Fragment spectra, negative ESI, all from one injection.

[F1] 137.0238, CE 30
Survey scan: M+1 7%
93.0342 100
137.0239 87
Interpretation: Ion C7H5O3-, likely [M-H]- of C7H6O3; structure open. (p = 0.99). RT = 4.1 min.
Possible structures for C7H6O3 [M-H]- (probability): 4-Hydroxybenzoic acid, O=C(O)c1ccc(O)cc1: 0.24; Salicylic acid, O=C(O)c1ccccc1O: 0.15; 3-oxocyclohexa-1,4-diene-1-carboxylic acid, O=C1C=CCC(C(=O)O)=C1: 0.03; something else: 0.58
Fragment ions: 93.0342 C6H5O- (loss of CO2); 137.0239 precursor

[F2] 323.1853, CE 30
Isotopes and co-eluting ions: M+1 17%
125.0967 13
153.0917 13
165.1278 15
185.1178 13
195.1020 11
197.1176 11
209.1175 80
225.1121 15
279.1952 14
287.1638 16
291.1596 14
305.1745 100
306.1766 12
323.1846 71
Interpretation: Ion formula C18H27O5-; adduct and structure open. (p = 1.00). RT = 4.1 min.
Fragment ions: 125.0967 C8H13O-; 153.0917 C9H13O2-; 165.1278 C11H17O-; 185.1178 C10H17O3-; 195.1020 C11H15O3-; 197.1176 C11H17O3-; 209.1175 C12H17O3-; 225.1121 C12H17O4- (loss of C6H10O); 279.1952 C17H27O3- (loss of CO2); 287.1638 C18H23O3- (loss of 2 H2O); 291.1596 C17H23O4- (loss of CH4O); 305.1745 C18H25O4- (loss of H2O); 323.1846 precursor

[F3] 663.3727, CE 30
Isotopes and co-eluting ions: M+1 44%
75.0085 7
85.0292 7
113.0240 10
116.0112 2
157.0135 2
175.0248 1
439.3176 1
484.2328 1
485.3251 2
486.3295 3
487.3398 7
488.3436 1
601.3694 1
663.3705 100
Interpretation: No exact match. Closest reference: Olean-12-en-28-oic acid, 3-(beta-D-glucopyranuronosyloxy)-23-hydroxy-, (3beta,5xi,9xi,18xi)-, CC1(C)CCC2(C(=O)O)CCC3(C)C(=CCC4C5(C)CCC(OC6OC(C(=O)O)C(O)C(O)C6O)C(C)(CO)C5CCC43C)C2C1 ([M-H]- 647.3801), shifted by +15.9949 (+O). Formula C36H56O11, [M-H]-. The scaffold is a hypothesis. RT = 4.1 min.
Fragment ions: 75.0085 C2H3O3-; 85.0292 C4H5O2-; 113.0240 C5H5O3-; 157.0135 C6H5O5-; 175.0248 C6H7O6-; 485.3251 C30H45O5-; 487.3398 C30H47O5-; 663.3705 precursor

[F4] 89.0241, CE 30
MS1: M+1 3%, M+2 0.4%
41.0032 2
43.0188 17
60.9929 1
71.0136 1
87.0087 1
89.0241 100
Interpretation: Ion formula C3H5O3-; adduct and structure open. Possibly formed in the source. (p = 1.00). RT = 4.1 min.
Fragment ions: 41.0032 C2HO- (loss of CH4O2); 43.0188 C2H3O- (loss of CH2O2); 60.9929 CHO3- (loss of C2H4); 71.0136 C3H3O2- (loss of H2O); 89.0241 precursor

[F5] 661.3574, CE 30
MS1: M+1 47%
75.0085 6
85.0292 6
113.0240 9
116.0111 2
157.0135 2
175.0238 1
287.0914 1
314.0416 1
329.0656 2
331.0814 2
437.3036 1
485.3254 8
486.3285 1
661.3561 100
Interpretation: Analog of Olean-12-en-28-oic acid, 3-(beta-D-glucopyranuronosyloxy)-23-hydroxy-, (3beta,5xi,9xi,18xi)- (CC1(C)CCC2(C(=O)O)CCC3(C)C(=CCC4C5(C)CCC(OC6OC(C(=O)O)C(O)C(O)C6O)C(C)(CO)C5CCC43C)C2C1); mass difference +13.9793, +O -H2. Likely C36H54O11, observed as [M-H]-. The scaffold is a hypothesis. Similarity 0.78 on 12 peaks. RT = 4.1 min.
Fragment ions: 75.0085 C2H3O3-; 85.0292 C4H5O2-; 113.0240 C5H5O3-; 157.0135 C6H5O5-; 175.0238 C6H7O6-; 437.3036 C29H41O3-; 485.3254 C30H45O5-; 661.3561 precursor

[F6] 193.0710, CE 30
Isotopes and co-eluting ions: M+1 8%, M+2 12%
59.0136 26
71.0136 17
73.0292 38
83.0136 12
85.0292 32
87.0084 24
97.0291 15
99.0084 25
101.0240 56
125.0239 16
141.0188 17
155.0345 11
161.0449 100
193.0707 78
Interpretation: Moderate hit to Quebrachitol, C1(O)C(O)C(O)C(OC)C(O)C1O; C7H14O6 as [M-H]-. The formula is firmer than the structure. (Organic oxygen compounds > Organooxygen compounds). RT = 4.1 min.
Fragment ions: 59.0136 C2H3O2-; 71.0136 C3H3O2-; 73.0292 C3H5O2-; 83.0136 C4H3O2-; 85.0292 C4H5O2-; 87.0084 C3H3O3-; 97.0291 C5H5O2- (loss of C2H8O4); 99.0084 C4H3O3- (loss of C3H10O3); 101.0240 C4H5O3- (loss of C3H8O3); 125.0239 C6H5O3- (loss of CH8O3); 141.0188 C6H5O4- (loss of CH8O2); 161.0449 C6H9O5- (loss of CH4O); 193.0707 precursor

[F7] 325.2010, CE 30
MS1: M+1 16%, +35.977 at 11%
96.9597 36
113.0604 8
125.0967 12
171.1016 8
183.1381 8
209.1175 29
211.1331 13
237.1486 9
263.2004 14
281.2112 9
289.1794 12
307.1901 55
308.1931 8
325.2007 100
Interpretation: Ion formula C18H29O5-; adduct and structure open. Possibly formed in the source. (p = 1.00). RT = 4.1 min.
Fragment ions: 113.0604 C6H9O2-; 125.0967 C8H13O-; 171.1016 C9H15O3-; 183.1381 C11H19O2-; 209.1175 C12H17O3-; 211.1331 C12H19O3-; 237.1486 C14H21O3- (loss of C4H8O2); 263.2004 C17H27O2- (loss of CH2O3); 281.2112 C17H29O3- (loss of CO2); 289.1794 C18H25O3- (loss of 2 H2O); 307.1901 C18H27O4- (loss of H2O); 325.2007 precursor

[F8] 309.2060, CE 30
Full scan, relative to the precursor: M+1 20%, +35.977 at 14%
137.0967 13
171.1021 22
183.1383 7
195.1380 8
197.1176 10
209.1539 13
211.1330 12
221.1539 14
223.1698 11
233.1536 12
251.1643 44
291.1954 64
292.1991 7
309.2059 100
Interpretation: Ion formula C18H29O4-; adduct and structure open. (p = 1.00). RT = 4.1 min.
Fragment ions: 137.0967 C9H13O-; 171.1021 C9H15O3-; 183.1383 C11H19O2-; 195.1380 C12H19O2-; 197.1176 C11H17O3-; 209.1539 C13H21O2-; 211.1330 C12H19O3- (loss of C6H10O); 221.1539 C14H21O2- (loss of C4H8O2); 223.1698 C14H23O2- (loss of C4H6O2); 233.1536 C15H21O2- (loss of C3H8O2); 251.1643 C15H23O3- (loss of C3H6O); 291.1954 C18H27O3- (loss of H2O); 309.2059 precursor

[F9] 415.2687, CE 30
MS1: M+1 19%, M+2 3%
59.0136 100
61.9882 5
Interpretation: Precursor ion composition C22H39O7-; no structure assigned. RT = 4.1 min.
Fragment ions: 59.0136 C2H3O2-

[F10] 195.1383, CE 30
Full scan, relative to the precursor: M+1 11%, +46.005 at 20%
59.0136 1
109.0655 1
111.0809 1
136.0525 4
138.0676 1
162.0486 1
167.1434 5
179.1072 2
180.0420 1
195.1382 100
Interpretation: Ion formula C12H19O2-; adduct and structure open. Possibly formed in the source. (p = 0.99). RT = 4.1 min.
Fragment ions: 59.0136 C2H3O2-; 109.0655 C7H9O- (loss of C5H10O); 111.0809 C7H11O- (loss of C5H8O); 138.0676 C8H10O2-•; 167.1434 C11H19O- (loss of CO); 179.1072 C11H15O2- (loss of CH4); 195.1382 precursor

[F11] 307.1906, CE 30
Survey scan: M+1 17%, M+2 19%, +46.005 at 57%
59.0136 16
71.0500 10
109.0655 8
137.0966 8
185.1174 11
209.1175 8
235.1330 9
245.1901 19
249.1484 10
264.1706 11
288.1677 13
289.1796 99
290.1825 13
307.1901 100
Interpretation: Ion formula C18H27O4-; adduct and structure open. (p = 1.00). RT = 4.1 min.
Fragment ions: 59.0136 C2H3O2-; 71.0500 C4H7O-; 109.0655 C7H9O-; 137.0966 C9H13O-; 185.1174 C10H17O3-; 209.1175 C12H17O3- (loss of C6H10O); 235.1330 C14H19O3- (loss of C4H8O); 245.1901 C17H25O- (loss of CH2O3); 249.1484 C15H21O3- (loss of C3H6O); 289.1796 C18H25O3- (loss of H2O); 307.1901 precursor

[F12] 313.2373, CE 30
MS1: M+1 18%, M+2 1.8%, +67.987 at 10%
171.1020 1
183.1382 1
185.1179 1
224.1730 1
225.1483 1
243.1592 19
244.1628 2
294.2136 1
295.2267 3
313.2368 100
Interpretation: Ion formula C18H33O4-; adduct and structure open. Class: Fatty Acyls. (p = 1.00). RT = 4.1 min.
Fragment ions: 171.1020 C9H15O3-; 183.1382 C11H19O2-; 185.1179 C10H17O3-; 225.1483 C13H21O3- (loss of C5H12O); 243.1592 C13H23O4- (loss of C5H10); 295.2267 C18H31O3- (loss of H2O); 313.2368 precursor

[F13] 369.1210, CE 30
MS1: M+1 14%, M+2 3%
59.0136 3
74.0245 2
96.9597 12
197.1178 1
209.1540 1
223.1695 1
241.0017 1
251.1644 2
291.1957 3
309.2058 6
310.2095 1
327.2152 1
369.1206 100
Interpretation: Ion C14H25O9S-, likely [M-H]- of C14H26O9S; structure open. (p = 0.97). RT = 4.1 min.
Possible structures for C14H26O9S [M-H]- (probability): C=CC(CCCCC)OC1OC(CO)C(O)C(OS(=O)(=O)O)C1O (in silico): 0.09; C=CC(CCCCC)OC1OC(COS(=O)(=O)O)C(O)C(O)C1O: 0.06; C=CCCCCCCOC1OC(COS(=O)(=O)O)C(O)C(O)C1O: 0.04; C=CC(CCCCC)OC1OC(CO)C(O)C(O)C1OS(=O)(=O)O (in silico): 0.03; something else: 0.78
Fragment ions: 59.0136 C2H3O2-; 96.9597 HO4S-; 197.1178 C11H17O3-; 209.1540 C13H21O2-; 241.0017 C6H9O8S-; 369.1206 precursor

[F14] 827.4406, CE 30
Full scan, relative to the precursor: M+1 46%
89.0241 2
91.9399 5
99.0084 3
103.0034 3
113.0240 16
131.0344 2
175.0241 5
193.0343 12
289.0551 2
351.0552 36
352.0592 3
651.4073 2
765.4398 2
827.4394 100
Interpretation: Ion C42H67O16-, likely [M-H]- of C42H68O16; structure open. (p = 0.92). RT = 4.1 min.
Fragment ions: 89.0241 C3H5O3-; 99.0084 C4H3O3-; 103.0034 C3H3O4-; 113.0240 C5H5O3-; 131.0344 C5H7O4-; 175.0241 C6H7O6-; 193.0343 C6H9O7-; 289.0551 C11H13O9-; 351.0552 C12H15O12-; 651.4073 C36H59O10-; 765.4398 C41H65O13- (loss of CH2O3); 827.4394 precursor

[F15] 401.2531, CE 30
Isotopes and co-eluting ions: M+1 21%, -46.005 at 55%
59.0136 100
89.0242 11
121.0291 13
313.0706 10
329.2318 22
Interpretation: Tentative composition C21H37O7-. (p = 0.89). RT = 4.1 min.
Fragment ions: 59.0136 C2H3O2-; 89.0242 C3H5O3-; 121.0291 C7H5O2-; 329.2318 C18H33O5- (loss of C3H4O2)

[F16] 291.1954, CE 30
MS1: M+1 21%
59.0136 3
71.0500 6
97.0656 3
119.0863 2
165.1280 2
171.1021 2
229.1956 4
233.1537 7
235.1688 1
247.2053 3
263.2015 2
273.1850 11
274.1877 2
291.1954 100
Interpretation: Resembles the [M-H]- spectrum of FA 20:4;O (m/z 319.2279); the precursor differs by -C2H4. Likely C18H28O3, observed as [M-H]-. Treat the relationship as a lead only. RT = 4.2 min.
Fragment ions: 59.0136 C2H3O2-; 71.0500 C4H7O-; 97.0656 C6H9O-; 119.0863 C9H11-; 229.1956 C17H25- (loss of CH2O3); 233.1537 C15H21O2- (loss of C3H6O); 235.1688 C15H23O2- (loss of C3H4O); 247.2053 C17H27O- (loss of CO2); 273.1850 C18H25O2- (loss of H2O); 291.1954 precursor

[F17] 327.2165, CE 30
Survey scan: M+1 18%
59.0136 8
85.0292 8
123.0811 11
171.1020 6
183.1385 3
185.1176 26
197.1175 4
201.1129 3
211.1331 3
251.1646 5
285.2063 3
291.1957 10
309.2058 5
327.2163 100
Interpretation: Ion formula C18H31O5-; adduct and structure open. (p = 1.00). RT = 4.2 min.
Fragment ions: 59.0136 C2H3O2-; 85.0292 C4H5O2-; 123.0811 C8H11O-; 171.1020 C9H15O3-; 183.1385 C11H19O2-; 185.1176 C10H17O3-; 197.1175 C11H17O3-; 201.1129 C10H17O4-; 211.1331 C12H19O3-; 251.1646 C15H23O3- (loss of C3H8O2); 285.2063 C16H29O4- (loss of C2H2O); 291.1957 C18H27O3- (loss of 2 H2O); 309.2058 C18H29O4- (loss of H2O); 327.2163 precursor

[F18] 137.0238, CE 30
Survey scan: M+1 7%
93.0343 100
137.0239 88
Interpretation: Ion C7H5O3-, likely [M-H]- of C7H6O3; structure open. (p = 0.99). RT = 4.2 min.
Possible structures for C7H6O3 [M-H]- (probability): 4-Hydroxybenzoic acid, O=C(O)c1ccc(O)cc1: 0.24; Salicylic acid, O=C(O)c1ccccc1O: 0.15; 3-oxocyclohexa-1,4-diene-1-carboxylic acid, O=C1C=CCC(C(=O)O)=C1: 0.03; something else: 0.58
Fragment ions: 93.0343 C6H5O- (loss of CO2); 137.0239 precursor

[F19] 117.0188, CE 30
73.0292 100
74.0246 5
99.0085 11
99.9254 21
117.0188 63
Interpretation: Ion C4H5O4-, likely [M-H]- of C4H6O4; structure open. (p = 0.98). RT = 4.2 min.
Possible structures for C4H6O4 [M-H]- (probability): Succinic acid, O=C(O)CCC(=O)O: 0.37; something else: 0.63
Fragment ions: 73.0292 C3H5O2- (loss of CO2); 99.0085 C4H3O3- (loss of H2O); 117.0188 precursor

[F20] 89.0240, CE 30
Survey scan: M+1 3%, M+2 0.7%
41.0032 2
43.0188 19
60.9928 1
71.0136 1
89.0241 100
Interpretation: Ion formula C3H5O3-; adduct and structure open. Possibly formed in the source. (p = 1.00). RT = 4.2 min.
Fragment ions: 41.0032 C2HO- (loss of CH4O2); 43.0188 C2H3O- (loss of CH2O2); 60.9928 CHO3- (loss of C2H4); 71.0136 C3H3O2- (loss of H2O); 89.0241 precursor

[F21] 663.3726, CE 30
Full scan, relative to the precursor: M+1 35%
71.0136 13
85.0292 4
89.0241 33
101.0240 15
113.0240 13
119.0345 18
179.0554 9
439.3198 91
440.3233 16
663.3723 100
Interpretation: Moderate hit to Medicagenic acid 3-O-beta-D-glucoside, CC1(C)CCC2(C(=O)O)CCC3(C)C(=CCC4C5(C)CC(O)C(OC6OC(CO)C(O)C(O)C6O)C(C)(C(=O)O)C5CCC43C)C2C1; C36H56O11 as [M-H]-. The formula is firmer than the structure. Compound class: Lipids and lipid-like molecules > Prenol lipids. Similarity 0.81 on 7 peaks. RT = 4.2 min.
Fragment ions: 89.0241 C3H5O3-; 113.0240 C5H5O3-; 179.0554 C6H11O6-; 439.3198 C29H43O3-; 663.3723 precursor

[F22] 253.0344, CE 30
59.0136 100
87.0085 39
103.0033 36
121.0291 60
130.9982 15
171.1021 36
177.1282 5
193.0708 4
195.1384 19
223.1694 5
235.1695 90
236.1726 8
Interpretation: Ion C11H9O7-, likely [M-H]- of C11H10O7; structure open. (p = 0.99). RT = 4.2 min.
Possible structures for C11H10O7 [M-H]- (probability): Benzoyl meso-tartaric acid, O=C(OC(C(=O)O)C(O)C(=O)O)c1ccccc1: 0.21; 4-benzoyloxy-2,3-dihydroxy-4-oxobutanoic acid, O=C(OC(=O)C(O)C(O)C(=O)O)c1ccccc1: 0.05; something else: 0.74
Fragment ions: 59.0136 C2H3O2-; 87.0085 C3H3O3-; 103.0033 C3H3O4-; 121.0291 C7H5O2-; 130.9982 C4H3O5-

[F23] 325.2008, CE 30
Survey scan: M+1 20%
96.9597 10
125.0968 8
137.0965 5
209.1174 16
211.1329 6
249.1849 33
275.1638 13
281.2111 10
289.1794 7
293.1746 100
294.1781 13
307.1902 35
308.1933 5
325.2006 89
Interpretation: Ion formula C18H29O5-; adduct and structure open. (p = 1.00). RT = 4.2 min.
Fragment ions: 125.0968 C8H13O-; 137.0965 C9H13O-; 209.1174 C12H17O3-; 211.1329 C12H19O3-; 249.1849 C16H25O2- (loss of C2H4O3); 275.1638 C17H23O3- (loss of CH6O2); 281.2111 C17H29O3- (loss of CO2); 289.1794 C18H25O3- (loss of 2 H2O); 293.1746 C17H25O4- (loss of CH4O); 307.1902 C18H27O4- (loss of H2O); 325.2006 precursor

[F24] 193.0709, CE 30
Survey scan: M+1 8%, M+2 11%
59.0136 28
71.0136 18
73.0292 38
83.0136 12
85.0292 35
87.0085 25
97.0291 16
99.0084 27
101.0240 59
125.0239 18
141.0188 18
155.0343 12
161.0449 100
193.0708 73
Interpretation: Tentative: Quebrachitol (C7H14O6, [M-H]-), COC1C(O)C(O)C(O)C(O)C1O, or a close isomer. Belongs to Organooxygen compounds. RT = 4.2 min.
Fragment ions: 59.0136 C2H3O2-; 71.0136 C3H3O2-; 73.0292 C3H5O2-; 83.0136 C4H3O2-; 85.0292 C4H5O2-; 87.0085 C3H3O3-; 97.0291 C5H5O2- (loss of C2H8O4); 99.0084 C4H3O3- (loss of C3H10O3); 101.0240 C4H5O3- (loss of C3H8O3); 125.0239 C6H5O3- (loss of CH8O3); 141.0188 C6H5O4- (loss of CH8O2); 161.0449 C6H9O5- (loss of CH4O); 193.0708 precursor

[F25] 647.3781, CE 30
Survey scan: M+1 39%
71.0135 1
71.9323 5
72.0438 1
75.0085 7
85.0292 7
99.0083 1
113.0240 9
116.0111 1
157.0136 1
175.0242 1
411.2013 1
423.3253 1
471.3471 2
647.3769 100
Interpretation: Tentative: Olean-12-en-28-oic acid, 3-(beta-D-glucopyranuronosyloxy)-23-hydroxy-, (3beta,5xi,9xi,18xi)- (C36H56O10, [M-H]-), CC1(C)CCC2(C(=O)O)CCC3(C)C(=CCC4C5(C)CCC(OC6OC(C(=O)O)C(O)C(O)C6O)C(C)(CO)C5CCC43C)C2C1, or a close isomer. Belongs to Prenol lipids. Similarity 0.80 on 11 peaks. RT = 4.2 min.
Fragment ions: 71.0135 C3H3O2-; 75.0085 C2H3O3-; 85.0292 C4H5O2-; 99.0083 C4H3O3-; 113.0240 C5H5O3-; 157.0136 C6H5O5-; 175.0242 C6H7O6-; 423.3253 C29H43O2-; 471.3471 C30H47O4-; 647.3769 precursor

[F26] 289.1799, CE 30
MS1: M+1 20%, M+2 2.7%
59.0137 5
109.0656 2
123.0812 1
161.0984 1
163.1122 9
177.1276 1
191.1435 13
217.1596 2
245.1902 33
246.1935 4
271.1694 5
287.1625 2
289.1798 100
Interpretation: Ion formula C18H25O3-; adduct and structure open. Class: Fatty Acyls. (p = 1.00). RT = 4.2 min.
Fragment ions: 59.0137 C2H3O2-; 109.0656 C7H9O-; 123.0812 C8H11O-; 163.1122 C11H15O-; 177.1276 C12H17O-; 191.1435 C13H19O- (loss of C5H6O2); 217.1596 C15H21O- (loss of C3H4O2); 245.1902 C17H25O- (loss of CO2); 271.1694 C18H23O2- (loss of H2O); 289.1798 precursor

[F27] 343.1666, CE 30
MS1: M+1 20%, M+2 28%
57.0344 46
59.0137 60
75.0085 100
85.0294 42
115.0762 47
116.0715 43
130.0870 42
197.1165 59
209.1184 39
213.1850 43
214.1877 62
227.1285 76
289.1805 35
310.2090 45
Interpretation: Ion C18H28ClO4-, likely [M+Cl]- of C18H28O4; structure open. This ion alone may not settle the call. (p = 0.92). RT = 4.3 min.
Fragment ions: 57.0344 C3H5O-; 59.0137 C2H3O2-; 75.0085 C2H3O3-; 85.0294 C4H5O2-; 115.0762 C6H11O2-; 209.1184 C12H17O3-; 213.1850 C13H25O2-; 227.1285 C12H19O4-; 289.1805 C18H25O3- (loss of H3ClO)

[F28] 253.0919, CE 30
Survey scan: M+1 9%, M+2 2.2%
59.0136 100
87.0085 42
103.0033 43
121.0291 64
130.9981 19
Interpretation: Ion formula C9H17O8-; adduct and structure open. (p = 0.99). RT = 4.3 min.
Possible structures for C7H14O6 [M+CH3COO]- (probability): Quebrachitol, COC1C(O)C(O)C(O)C(O)C1O: 0.10; Methyl beta-galactoside, COC1OC(CO)C(O)C(O)C1O: 0.04; something else: 0.86
Fragment ions: 59.0136 C2H3O2-; 87.0085 C3H3O3-; 103.0033 C3H3O4-; 121.0291 C7H5O2-; 130.9981 C4H3O5-

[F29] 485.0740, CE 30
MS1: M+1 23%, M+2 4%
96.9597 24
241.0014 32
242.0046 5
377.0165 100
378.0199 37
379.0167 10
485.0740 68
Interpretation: Ion C20H21O12S-, likely [M-H]- of C20H22O12S; structure open. (p = 0.95). RT = 4.3 min.
Fragment ions: 96.9597 HO4S-; 241.0014 C6H9O8S-; 377.0165 C13H13O11S-; 485.0740 precursor

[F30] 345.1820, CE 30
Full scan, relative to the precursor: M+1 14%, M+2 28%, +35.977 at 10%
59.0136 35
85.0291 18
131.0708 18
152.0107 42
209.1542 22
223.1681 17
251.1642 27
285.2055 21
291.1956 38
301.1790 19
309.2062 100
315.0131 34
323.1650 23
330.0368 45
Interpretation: Ion C18H30ClO4-, likely [M+Cl]- of C18H30O4; structure open. This ion alone may not settle the call. (p = 0.92). RT = 4.3 min.
Fragment ions: 59.0136 C2H3O2-; 85.0291 C4H5O2-; 131.0708 C6H11O3-; 209.1542 C13H21O2-; 251.1642 C15H23O3- (loss of C3H7ClO); 285.2055 C16H29O4- (loss of C2HCl); 291.1956 C18H27O3- (loss of H3ClO); 309.2062 C18H29O4- (loss of HCl)

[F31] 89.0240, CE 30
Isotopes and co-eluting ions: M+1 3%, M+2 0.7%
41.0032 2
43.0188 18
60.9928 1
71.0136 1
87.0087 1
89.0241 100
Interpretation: Ion formula C3H5O3-; adduct and structure open. Possibly formed in the source. (p = 1.00). RT = 4.3 min.
Fragment ions: 41.0032 C2HO- (loss of CH4O2); 43.0188 C2H3O- (loss of CH2O2); 60.9928 CHO3- (loss of C2H4); 71.0136 C3H3O2- (loss of H2O); 89.0241 precursor

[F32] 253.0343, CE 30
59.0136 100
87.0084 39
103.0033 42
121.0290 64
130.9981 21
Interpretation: Ion formula C11H9O7-; adduct and structure open. Class: Benzene and substituted derivatives. (p = 1.00). RT = 4.3 min.
Fragment ions: 59.0136 C2H3O2-; 87.0084 C3H3O3-; 103.0033 C3H3O4-; 121.0290 C7H5O2-; 130.9981 C4H3O5-

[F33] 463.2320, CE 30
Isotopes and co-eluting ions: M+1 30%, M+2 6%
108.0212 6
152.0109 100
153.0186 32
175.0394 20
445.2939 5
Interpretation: Tentative composition C25H35O8-. (p = 0.64). RT = 4.3 min.
Fragment ions: 152.0109 C7H4O4-•; 153.0186 C7H5O4-; 175.0394 C10H7O3-

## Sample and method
Organism: Medicago sativa (alfalfa silage)
Instrument: Thermo Orbitrap Exploris 120
Run details: treatment: Lactiplantibacillus plantarum BX62 inoculation; material: alfalfa silage; method: negative mode; sample source: BX62 Silage; factor: BX62 inoculation; chromatography: Reversed phase; Phenomenex Kinetex HILIC (50 x 2.1 mm, 2.6 μm)
Data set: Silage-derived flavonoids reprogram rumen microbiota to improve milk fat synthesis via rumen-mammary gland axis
